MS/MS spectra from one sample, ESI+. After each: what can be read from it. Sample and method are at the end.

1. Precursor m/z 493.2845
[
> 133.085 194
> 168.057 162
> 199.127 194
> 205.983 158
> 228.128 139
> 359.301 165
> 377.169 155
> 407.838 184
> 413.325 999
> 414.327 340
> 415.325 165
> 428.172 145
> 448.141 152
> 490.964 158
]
No confident match or formula. Elutes at 7.0 min.

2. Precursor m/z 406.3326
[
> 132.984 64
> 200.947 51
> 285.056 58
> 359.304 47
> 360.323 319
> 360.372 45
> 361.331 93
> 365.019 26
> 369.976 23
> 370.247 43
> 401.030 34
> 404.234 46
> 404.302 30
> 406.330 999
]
Ion formula C23H45NNaO3+; adduct and structure open. Another ion of the same compound would help confirm this. Confidence 0.96. Elutes at 8.5 min.
Peak assignments: 360.323 C22H43NNaO+ (loss of CH2O2); 406.330 precursor

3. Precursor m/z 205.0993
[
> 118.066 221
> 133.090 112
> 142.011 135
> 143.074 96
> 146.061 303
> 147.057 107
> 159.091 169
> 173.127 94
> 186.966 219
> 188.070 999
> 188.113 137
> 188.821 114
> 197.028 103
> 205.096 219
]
C11H13N2O2+; most likely C11H12N2O2 as [M+H]+. No structure assigned. Likely class: Indoles and derivatives. Confidence 0.94. Elutes at 1.0 min.
Chance of each structure for C11H12N2O2 [M+H]+: Tryptophan, NC(Cc1c[nH]c2ccccc12)C(=O)O 0.09; 2-(1H-indol-3-ylmethylamino)acetic acid, O=C(O)CNCc1c[nH]c2ccccc12 0.07; not listed 0.84
Peak assignments: 118.066 C8H8N+ (loss of C3H5NO2); 133.090 C9H11N+•; 159.091 C10H11N2+ (loss of CH2O2); 188.070 C11H10NO2+ (loss of NH3); 205.096 precursor

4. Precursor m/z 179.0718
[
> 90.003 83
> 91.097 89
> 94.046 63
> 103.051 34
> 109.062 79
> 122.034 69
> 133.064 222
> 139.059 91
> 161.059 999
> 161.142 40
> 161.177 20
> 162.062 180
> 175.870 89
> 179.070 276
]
C10H11O3+; most likely C10H10O3 as [M+H]+. No structure assigned. Confidence 0.93. Elutes at 7.3 min.
Chance of each structure for C10H10O3 [M+H]+: 4-Methoxycinnamic acid, COc1ccc(C=CC(=O)O)cc1 0.17; 3-Methoxycinnamic acid, COc1cccc(C=CC(=O)O)c1 0.04; Mellein, CC1Cc2cccc(O)c2C(=O)O1 0.03; not listed 0.76
Peak assignments: 133.064 C9H9O+ (loss of CH2O2); 161.059 C10H9O2+ (loss of H2O); 179.070 precursor

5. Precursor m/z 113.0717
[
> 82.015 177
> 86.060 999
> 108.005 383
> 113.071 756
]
C5H9N2O+; most likely C5H8N2O as [M+H]+. No structure assigned. Confidence 0.93. Elutes at 2.7 min.
Peak assignments: 86.060 C4H8NO+ (loss of HCN); 113.071 precursor

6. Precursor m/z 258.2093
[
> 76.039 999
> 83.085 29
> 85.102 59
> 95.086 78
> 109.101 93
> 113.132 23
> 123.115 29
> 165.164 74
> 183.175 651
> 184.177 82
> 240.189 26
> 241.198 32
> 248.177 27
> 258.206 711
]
Ion formula C14H28NO3+; adduct and structure open. Likely class: Carboxylic acids and derivatives. Confidence 1.00. Elutes at 5.5 min.
Peak assignments: 76.039 C2H6NO2+ (loss of C12H22O); 85.102 C6H13+ (loss of C8H15NO3); 95.086 C7H11+ (loss of C7H17NO3); 109.101 C8H13+ (loss of C6H15NO3); 165.164 C12H21+ (loss of C2H7NO3); 183.175 C12H23O+ (loss of C2H5NO2); 258.206 precursor

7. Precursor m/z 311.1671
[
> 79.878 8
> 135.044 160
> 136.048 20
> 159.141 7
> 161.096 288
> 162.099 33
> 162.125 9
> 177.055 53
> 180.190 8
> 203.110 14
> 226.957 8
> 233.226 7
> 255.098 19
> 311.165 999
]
Avobenzone, COc1ccc(C(=O)CC(=O)c2ccc(C(C)(C)C)cc2)cc1; C20H22O3, [M+H]+. No standard was run. Likely class: Linear 1,3-diarylpropanoids. Confidence 0.96. Elutes at 7.3 min.
Chance of each structure for C20H22O3 [M+H]+: Avobenzone, COc1ccc(C(=O)CC(=O)c2ccc(C(C)(C)C)cc2)cc1 0.96; not listed 0.04
Peak assignments: 135.044 C8H7O2+ methylenedioxybenzyl or methoxybenzoyl; 161.096 C11H13O+ (piece *C(=O)c1ccc(C(C)(C)C)cc1); 177.055 C10H9O3+ (piece *C(=O)CC(=O)c1ccc(OC)cc1); 311.165 precursor

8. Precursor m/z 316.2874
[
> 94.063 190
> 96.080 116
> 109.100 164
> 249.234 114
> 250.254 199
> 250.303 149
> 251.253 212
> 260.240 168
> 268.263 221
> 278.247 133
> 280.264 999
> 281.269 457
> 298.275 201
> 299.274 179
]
Ion formula C18H38NO3+; adduct and structure open. Confidence 0.98. Elutes at 4.9 min.
Peak assignments: 96.080 C6H10N+; 109.100 C8H13+; 250.254 C17H32N+ (loss of CH6O3); 268.263 C17H34NO+ (loss of CH4O2); 280.264 C18H34NO+ (loss of 2 H2O); 298.275 C18H36NO2+ (loss of H2O)

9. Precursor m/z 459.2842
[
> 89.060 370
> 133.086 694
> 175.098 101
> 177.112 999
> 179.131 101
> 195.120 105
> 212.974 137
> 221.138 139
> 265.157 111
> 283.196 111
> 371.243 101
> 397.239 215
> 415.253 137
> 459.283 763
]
Ion formula C20H43O11+; adduct and structure open. Likely class: Organooxygen compounds. May be an in-source fragment. Confidence 0.99. Elutes at 2.8 min.
Peak assignments: 89.060 C4H9O2+; 133.086 C6H13O3+; 177.112 C8H17O4+; 221.138 C10H21O5+; 415.253 C18H39O10+ (loss of C2H4O); 459.283 precursor

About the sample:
Organism or sample type: Homo sapiens
MS platform: maXis
Study design: Skin molecules were sampled by swabbing the hands of volunteers and their mobile phones to test whether traces of a person can be detected on objects. Runs cover several hand samples per volunteer plus one phone sample.
Method: C18 reverse phase, ESI positive, maXis
Material: hand skin swab
Clinical group: healthy
Extract: ethanol-water (1:1)
Title: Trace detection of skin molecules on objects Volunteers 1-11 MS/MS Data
